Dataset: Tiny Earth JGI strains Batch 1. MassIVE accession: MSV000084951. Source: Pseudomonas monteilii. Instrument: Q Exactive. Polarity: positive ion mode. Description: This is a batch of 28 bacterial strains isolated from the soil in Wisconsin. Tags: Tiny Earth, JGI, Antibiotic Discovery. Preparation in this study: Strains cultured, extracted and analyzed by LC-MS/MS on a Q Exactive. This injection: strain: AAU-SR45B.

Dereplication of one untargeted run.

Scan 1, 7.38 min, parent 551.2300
533.2195 : 184 <C24H33N6O6S+> / 384.1677 : 140 <C19H22N5O4+> / 336.1385 : 167 <C16H22N3O3S+> / 319.1113 : 150 <C16H19N2O3S+> / 230.1141 : 207 <C9H16N3O4+> / 198.0881 : 223 <C8H12N3O3+> / 187.0870 : 132 <C11H11N2O+> / 170.0929 : 160 <C7H12N3O2+> / 159.0921 : 999 <C10H11N2+> / 70.0660 : 440 <C4H8N+>
Assignment: Likely formula C24H34N6O7S ([M+H]+, ion C24H35N6O7S+). Class: Polypeptides.
Candidates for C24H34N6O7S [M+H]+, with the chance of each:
- CSCCC(NC(=O)C(Cc1c[nH]c2ccccc12)NC(=O)C(CO)NC(=O)C(N)CCC(N)=O)C(=O)O (in silico): 0.22
- none of these: 0.78

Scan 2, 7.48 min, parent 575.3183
575.3185 : 999 <precursor> / 558.2588 : 25 / 462.2337 : 387 <C20H33N5NaO6+> / 365.1810 : 196 <C15H26N4NaO5+> / 348.1540 : 89 <C15H23N3NaO5+> / 347.1698 : 98 <C15H24N4NaO4+> / 319.1752 : 125 <C14H24N4NaO3+> / 302.1477 : 46 / 155.0427 : 24 <C4H8N2NaO3+> / 70.0660 : 210 <C4H8N+>
Assignment: Likely formula C26H44N6O7 ([M+Na]+, ion C26H44N6NaO7+).

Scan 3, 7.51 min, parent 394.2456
394.2459 : 337 <precursor> / 263.1396 : 115 <C14H19N2O3+> / 212.1035 : 419 <C9H14N3O3+> / 195.0770 : 165 <C9H11N2O3+> / 184.1087 : 114 <C8H14N3O2+> / 183.1498 : 999 <C10H19N2O+> / 167.0820 : 165 <C8H11N2O2+> / 114.0920 : 215 <C6H12NO+> / 86.0972 : 79 <C5H12N+> / 70.0660 : 860 <C4H8N+>
Assignment: Likely formula C19H31N5O4 ([M+H]+, ion C19H32N5O4+).

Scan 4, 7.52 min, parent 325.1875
325.1880 : 152 <precursor> / 212.1035 : 482 <C9H14N3O3+> / 211.1447 : 360 <C11H19N2O2+> / 184.1086 : 105 <C8H14N3O2+> / 183.1498 : 223 <C10H19N2O+> / 167.0821 : 99 <C8H11N2O2+> / 98.0607 : 86 <C5H8NO+> / 87.0560 : 765 <C3H7N2O+> / 86.0972 : 428 <C5H12N+> / 70.0660 : 999 <C4H8N+>
Assignment: Likely formula C15H24N4O4 ([M+H]+, ion C15H25N4O4+).

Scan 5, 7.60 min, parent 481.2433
481.2426 : 999 <precursor> / 334.1746 : 350 <C15H25N3NaO4+> / 237.1214 : 158 <C10H18N2NaO3+> / 235.1059 : 47 <C10H16N2NaO3+> / 138.0529 : 48 <C5H9NNaO2+> / 129.1026 : 26 <C6H13N2O+> / 86.0971 : 74 <C5H12N+> / 84.0814 : 26 <C5H10N+> / 72.0816 : 23 <C4H10N+> / 70.0660 : 156 <C4H8N+>
Assignment: Likely formula C24H34N4O5 ([M+Na]+, ion C24H34N4NaO5+). Class: Polypeptides.
Candidates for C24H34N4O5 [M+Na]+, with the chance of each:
- CC(C)C(N)C(=O)N1CCCC1C(=O)N1CCCC1C(=O)NC(Cc1ccccc1)C(=O)O (in silico): 0.22
- none of these: 0.78

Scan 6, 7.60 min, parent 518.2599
518.2601 : 999 <precursor> / 419.1910 : 548 <C18H28N4NaO6+> / 373.1854 : 117 <C17H26N4NaO4+> / 306.1068 : 492 <C12H17N3NaO5+> / 129.1026 : 72 <C6H13N2O+> / 120.0814 : 39 <C8H10N+> / 110.0719 : 38 <C5H8N3+> / 86.0971 : 98 <C5H12N+> / 72.0816 : 45 <C4H10N+> / 70.0660 : 262 <C4H8N+>
Assignment: Likely formula C23H37N5O7 ([M+Na]+, ion C23H37N5NaO7+).
Candidates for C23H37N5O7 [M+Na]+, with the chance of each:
- CCC(C)C(NC(=O)C1CCCN1C(=O)CNC(=O)C1CCC(=O)N1)C(=O)NC(C(=O)O)C(C)C (in silico): 0.15
- CC(C)CC(NC(=O)C1CCCN1C(=O)CNC(=O)C1CCC(=O)N1)C(=O)NC(C(=O)O)C(C)C (in silico): 0.07
- none of these: 0.78

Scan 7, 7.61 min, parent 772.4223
337.2245 : 856 <C17H29N4O3+> / 261.1239 : 407 <C14H17N2O3+> / 243.1096 : 830 <C9H15N4O4+> / 233.1288 : 405 <C13H17N2O2+> / 183.1499 : 589 <C10H19N2O+> / 155.0820 : 718 <C7H11N2O2+> / 120.0814 : 508 <C8H10N+> / 86.0972 : 576 <C5H12N+> / 72.0816 : 999 <C4H10N+> / 70.0660 : 936 <C4H8N+>
Assignment: Ion formula C33H58N9O12+; adduct and structure open. Another ion of the same compound would help confirm this.

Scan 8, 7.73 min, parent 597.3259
498.2567 : 156 <C22H36N5O8+> / 312.1927 : 400 <C15H26N3O4+> / 294.1820 : 255 <C15H24N3O3+> / 215.1395 : 187 <C10H19N2O3+> / 211.1447 : 544 <C11H19N2O2+> / 183.1499 : 970 <C10H19N2O+> / 159.0772 : 136 <C6H11N2O3+> / 86.0972 : 193 <C5H12N+> / 72.0817 : 468 <C4H10N+> / 70.0660 : 999 <C4H8N+>
Assignment: Likely formula C27H44N6O9 ([M+H]+, ion C27H45N6O9+).
